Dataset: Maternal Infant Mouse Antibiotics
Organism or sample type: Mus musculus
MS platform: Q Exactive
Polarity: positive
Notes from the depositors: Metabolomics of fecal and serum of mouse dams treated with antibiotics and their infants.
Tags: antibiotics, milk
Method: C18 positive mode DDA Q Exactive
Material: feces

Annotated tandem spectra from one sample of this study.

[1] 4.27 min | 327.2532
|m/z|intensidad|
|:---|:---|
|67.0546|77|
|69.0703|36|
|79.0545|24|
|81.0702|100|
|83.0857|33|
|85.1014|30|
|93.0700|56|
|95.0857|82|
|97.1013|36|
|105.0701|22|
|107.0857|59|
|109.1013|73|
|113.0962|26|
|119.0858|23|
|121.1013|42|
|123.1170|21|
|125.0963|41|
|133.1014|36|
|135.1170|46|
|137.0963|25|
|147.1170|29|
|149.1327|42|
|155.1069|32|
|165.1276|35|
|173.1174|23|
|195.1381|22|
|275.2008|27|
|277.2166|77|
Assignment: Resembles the [M+H-H2O]+ spectrum of FA 18:1;O methyl ester (m/z 295.2632); the precursor differs by +O2. That gives C19H35O4+. Probably two more oxygens; the site is not known. The scaffold is a hypothesis.

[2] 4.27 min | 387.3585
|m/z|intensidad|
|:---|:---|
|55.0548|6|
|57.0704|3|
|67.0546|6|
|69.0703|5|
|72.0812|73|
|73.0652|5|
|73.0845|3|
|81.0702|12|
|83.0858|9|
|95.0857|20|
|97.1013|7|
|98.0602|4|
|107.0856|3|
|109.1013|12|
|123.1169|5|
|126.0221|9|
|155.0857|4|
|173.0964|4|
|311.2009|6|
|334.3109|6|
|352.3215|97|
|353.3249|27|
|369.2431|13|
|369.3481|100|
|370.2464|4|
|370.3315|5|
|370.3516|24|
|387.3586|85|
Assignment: C22H47N2O3+; most likely C22H46N2O3 as [M+H]+. No structure assigned.
Structure candidates for C22H46N2O3 [M+H]+, most likely first: 0.11 CCCCCCCCC(O)C(O)CCCCCCCC(=O)NCCCCN (in silico); 0.89 not listed

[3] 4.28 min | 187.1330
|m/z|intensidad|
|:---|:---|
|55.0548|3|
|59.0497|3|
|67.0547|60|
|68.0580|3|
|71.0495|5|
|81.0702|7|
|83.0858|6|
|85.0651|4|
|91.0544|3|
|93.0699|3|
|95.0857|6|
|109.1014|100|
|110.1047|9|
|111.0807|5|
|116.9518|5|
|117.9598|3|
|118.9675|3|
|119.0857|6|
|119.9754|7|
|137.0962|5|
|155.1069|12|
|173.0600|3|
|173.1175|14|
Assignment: C10H19O3+; most likely C10H18O3 as [M+H]+. No structure assigned.
Structure candidates for C10H18O3 [M+H]+, most likely first: 0.17 Methyl 9-oxononanoate, COC(=O)CCCCCCCC=O; 0.83 not listed

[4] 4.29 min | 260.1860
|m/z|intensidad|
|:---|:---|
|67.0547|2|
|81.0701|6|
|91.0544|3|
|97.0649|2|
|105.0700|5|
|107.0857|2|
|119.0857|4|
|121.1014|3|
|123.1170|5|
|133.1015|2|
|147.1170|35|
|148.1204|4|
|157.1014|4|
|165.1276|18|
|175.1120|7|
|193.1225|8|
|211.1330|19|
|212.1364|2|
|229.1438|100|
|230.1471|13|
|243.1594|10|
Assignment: The ion is C13H26NO4+.

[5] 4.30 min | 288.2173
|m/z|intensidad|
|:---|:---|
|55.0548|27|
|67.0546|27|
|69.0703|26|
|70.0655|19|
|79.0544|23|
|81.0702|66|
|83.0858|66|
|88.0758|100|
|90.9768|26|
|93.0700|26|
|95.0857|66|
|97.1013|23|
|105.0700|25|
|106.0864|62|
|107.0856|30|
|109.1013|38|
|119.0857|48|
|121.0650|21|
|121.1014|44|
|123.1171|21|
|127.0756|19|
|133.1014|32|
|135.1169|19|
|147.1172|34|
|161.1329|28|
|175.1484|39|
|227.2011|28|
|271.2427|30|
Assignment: The ion is C15H30NO4+.

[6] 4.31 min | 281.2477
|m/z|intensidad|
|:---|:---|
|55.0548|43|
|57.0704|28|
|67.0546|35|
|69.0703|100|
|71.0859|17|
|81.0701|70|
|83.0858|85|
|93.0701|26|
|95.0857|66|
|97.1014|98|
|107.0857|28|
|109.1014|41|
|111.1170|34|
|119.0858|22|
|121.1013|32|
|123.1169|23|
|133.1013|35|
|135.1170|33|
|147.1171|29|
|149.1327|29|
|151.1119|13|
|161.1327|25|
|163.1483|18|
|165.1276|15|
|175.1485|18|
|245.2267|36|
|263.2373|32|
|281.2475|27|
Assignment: The ion is C18H33O2+. Likely class: Fatty Acyls.

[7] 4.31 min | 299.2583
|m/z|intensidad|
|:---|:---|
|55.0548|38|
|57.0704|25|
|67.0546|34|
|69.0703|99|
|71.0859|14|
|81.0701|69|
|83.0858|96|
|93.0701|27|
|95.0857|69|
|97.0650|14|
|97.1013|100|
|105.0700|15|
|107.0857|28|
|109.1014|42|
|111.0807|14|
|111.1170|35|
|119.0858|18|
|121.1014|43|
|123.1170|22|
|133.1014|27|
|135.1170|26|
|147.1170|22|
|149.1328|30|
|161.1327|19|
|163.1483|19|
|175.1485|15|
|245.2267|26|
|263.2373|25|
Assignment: The ion is C18H35O3+.

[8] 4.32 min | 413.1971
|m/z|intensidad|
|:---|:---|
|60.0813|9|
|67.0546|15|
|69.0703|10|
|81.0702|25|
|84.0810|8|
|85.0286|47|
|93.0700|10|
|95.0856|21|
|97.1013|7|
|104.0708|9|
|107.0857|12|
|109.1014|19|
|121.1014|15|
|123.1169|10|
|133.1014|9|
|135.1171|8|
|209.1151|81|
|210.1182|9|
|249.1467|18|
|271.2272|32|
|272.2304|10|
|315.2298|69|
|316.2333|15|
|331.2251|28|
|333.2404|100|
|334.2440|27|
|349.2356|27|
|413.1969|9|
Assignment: C19H34NaO6S+; most likely C19H34O6S as [M+Na]+. No structure assigned.

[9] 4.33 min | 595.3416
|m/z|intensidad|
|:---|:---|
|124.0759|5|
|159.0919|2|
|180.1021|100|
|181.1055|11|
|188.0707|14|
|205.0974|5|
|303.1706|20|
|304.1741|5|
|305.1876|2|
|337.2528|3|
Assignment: No annotation.

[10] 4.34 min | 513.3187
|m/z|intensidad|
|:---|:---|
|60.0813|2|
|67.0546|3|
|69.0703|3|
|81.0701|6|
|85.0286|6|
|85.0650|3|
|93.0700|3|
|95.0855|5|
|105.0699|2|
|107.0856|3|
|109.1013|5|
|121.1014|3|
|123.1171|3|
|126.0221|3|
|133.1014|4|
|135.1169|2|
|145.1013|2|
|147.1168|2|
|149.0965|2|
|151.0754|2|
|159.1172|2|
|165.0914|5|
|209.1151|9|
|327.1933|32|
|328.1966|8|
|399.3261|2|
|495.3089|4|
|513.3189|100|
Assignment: C29H46NaO6+; most likely C29H46O6 as [M+Na]+. No structure assigned.

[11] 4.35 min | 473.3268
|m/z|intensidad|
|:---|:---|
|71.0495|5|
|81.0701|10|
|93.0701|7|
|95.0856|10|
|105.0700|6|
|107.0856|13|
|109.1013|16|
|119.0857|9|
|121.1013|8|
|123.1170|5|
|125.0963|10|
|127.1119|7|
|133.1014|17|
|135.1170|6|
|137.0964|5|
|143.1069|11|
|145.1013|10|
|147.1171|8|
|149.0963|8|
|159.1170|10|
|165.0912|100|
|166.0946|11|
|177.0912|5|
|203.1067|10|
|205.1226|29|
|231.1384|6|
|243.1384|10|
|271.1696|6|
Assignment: The ion is C29H45O5+. Likely class: Prenol lipids.

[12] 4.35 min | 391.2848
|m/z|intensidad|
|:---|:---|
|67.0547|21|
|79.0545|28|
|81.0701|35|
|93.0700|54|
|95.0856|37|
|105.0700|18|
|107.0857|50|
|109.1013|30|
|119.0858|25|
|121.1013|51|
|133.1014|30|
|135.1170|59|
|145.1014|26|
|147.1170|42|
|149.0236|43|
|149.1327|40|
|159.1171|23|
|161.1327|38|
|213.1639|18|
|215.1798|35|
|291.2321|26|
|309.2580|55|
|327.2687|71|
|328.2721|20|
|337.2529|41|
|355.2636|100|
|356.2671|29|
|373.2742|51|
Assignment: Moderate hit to 12-Ketolithocholic acid, CC(CCC(=O)O)C1CCC2C3CCC4CC(O)CCC4(C)C3CC(=O)C12C; C24H38O4 as [M+H]+. The formula is firmer than the structure.

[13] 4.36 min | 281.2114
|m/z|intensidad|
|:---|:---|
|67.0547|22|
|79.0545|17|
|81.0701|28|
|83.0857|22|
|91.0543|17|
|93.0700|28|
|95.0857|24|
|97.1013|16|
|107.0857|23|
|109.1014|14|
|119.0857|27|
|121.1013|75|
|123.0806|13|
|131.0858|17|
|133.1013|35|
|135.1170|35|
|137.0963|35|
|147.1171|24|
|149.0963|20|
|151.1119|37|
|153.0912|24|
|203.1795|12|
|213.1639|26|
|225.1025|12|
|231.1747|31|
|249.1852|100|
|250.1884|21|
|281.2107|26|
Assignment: The ion is C17H29O3+.

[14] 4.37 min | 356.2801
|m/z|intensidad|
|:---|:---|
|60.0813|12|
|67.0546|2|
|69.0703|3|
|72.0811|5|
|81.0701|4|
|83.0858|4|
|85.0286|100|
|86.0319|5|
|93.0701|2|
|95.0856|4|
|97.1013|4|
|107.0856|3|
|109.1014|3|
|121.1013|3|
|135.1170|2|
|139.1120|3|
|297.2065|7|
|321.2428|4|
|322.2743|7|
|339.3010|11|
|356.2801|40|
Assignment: CAR 13:1, C20H37NO4, [M+H]+; acylcarnitine by its class-specific fragments.

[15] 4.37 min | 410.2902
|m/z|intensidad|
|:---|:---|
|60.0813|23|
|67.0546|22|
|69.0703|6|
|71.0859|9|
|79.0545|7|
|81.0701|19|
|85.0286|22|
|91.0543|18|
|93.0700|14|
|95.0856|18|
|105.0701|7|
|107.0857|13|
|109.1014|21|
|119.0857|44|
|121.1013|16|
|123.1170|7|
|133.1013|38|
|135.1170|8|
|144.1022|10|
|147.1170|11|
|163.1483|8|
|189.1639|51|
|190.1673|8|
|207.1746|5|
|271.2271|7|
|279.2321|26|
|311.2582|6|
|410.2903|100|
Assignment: CAR 16:3;O, C23H39NO5, [M+H]+; acylcarnitine by its class-specific fragments. Only the carbons, unsaturation and extra oxygens of the chain are known.

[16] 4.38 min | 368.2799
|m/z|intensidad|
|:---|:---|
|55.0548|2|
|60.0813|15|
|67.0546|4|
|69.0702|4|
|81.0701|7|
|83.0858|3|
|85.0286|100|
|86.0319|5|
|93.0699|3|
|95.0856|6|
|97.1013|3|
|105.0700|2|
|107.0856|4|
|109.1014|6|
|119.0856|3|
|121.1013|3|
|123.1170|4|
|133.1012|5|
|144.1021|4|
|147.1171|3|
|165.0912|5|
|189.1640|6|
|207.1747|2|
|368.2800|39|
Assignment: The ion is C21H38NO4+. Likely class: Fatty Acyls.

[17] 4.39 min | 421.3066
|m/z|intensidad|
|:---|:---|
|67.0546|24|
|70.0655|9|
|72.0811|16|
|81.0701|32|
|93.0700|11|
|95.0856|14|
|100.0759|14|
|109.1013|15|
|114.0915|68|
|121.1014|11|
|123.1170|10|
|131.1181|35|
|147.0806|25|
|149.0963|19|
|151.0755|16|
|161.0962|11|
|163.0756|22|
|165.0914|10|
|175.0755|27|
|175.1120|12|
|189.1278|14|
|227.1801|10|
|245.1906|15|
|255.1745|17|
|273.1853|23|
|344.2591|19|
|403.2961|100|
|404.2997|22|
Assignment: C24H41N2O4+; most likely C24H40N2O4 as [M+H]+. No structure assigned.

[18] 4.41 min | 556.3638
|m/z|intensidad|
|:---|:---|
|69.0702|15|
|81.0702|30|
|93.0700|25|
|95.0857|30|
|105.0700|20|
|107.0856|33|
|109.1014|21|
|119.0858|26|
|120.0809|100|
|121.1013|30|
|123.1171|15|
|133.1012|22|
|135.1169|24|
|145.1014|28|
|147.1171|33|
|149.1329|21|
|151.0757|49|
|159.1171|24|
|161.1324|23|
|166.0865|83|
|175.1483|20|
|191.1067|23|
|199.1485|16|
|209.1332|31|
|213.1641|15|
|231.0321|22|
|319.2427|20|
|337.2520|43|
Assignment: Level 3: C33H49NO6 | [M+H]+ | Phe-CA or isomer | CC(CCC(=O)NC(Cc1ccccc1)C(=O)O)C1CCC2C3C(O)CC4CC(O)CCC4(C)C3CC(O)C12C The spectrum does not separate it from Phe-gMCA (CC(CCC(=O)NC(Cc1ccccc1)C(=O)O)C1CCC2C3C(O)C(O)C4CC(O)CCC4(C)C3CCC12C).

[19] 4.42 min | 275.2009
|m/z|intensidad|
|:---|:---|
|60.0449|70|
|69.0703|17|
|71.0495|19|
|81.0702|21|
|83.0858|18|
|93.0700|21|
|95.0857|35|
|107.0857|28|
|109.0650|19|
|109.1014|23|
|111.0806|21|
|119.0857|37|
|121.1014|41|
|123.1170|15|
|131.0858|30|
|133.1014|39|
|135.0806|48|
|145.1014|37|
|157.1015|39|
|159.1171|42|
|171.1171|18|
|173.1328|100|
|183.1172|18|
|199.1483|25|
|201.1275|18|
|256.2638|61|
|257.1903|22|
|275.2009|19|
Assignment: The ion is C18H27O2+.

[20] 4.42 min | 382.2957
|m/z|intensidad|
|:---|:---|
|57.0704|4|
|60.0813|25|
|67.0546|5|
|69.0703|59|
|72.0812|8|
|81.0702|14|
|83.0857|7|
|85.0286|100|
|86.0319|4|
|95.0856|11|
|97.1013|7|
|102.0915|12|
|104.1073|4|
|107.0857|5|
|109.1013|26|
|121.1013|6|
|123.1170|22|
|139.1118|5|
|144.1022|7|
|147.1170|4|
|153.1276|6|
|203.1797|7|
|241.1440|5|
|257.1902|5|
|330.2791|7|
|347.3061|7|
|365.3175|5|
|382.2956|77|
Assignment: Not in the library, but it fragments like CAR 18:2 offset by -42.0470 = -C3H6. So [M+H]+ of C22H39NO4. The formula is firmer than the structure.

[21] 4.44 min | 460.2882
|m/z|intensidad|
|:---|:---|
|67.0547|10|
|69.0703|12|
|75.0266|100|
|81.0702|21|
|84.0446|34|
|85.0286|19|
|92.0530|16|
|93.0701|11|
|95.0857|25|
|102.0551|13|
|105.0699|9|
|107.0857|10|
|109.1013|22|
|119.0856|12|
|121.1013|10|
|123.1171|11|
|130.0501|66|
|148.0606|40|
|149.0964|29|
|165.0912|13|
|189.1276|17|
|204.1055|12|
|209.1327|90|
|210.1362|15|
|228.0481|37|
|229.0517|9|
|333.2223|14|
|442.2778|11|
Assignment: Formula C27H41NO3S ([M+H]+), rings plus double bonds: 8. No structure assigned.

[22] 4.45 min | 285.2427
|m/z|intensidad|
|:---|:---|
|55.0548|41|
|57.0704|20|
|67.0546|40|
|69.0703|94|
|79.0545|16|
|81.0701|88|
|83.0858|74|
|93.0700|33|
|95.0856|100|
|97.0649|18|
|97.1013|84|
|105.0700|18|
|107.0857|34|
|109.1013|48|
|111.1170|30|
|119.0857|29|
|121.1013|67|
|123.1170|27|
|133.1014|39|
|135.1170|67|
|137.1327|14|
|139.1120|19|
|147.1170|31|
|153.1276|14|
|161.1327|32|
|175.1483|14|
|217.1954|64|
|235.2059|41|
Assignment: The ion is C17H33O3+. Likely class: Fatty Acyls.
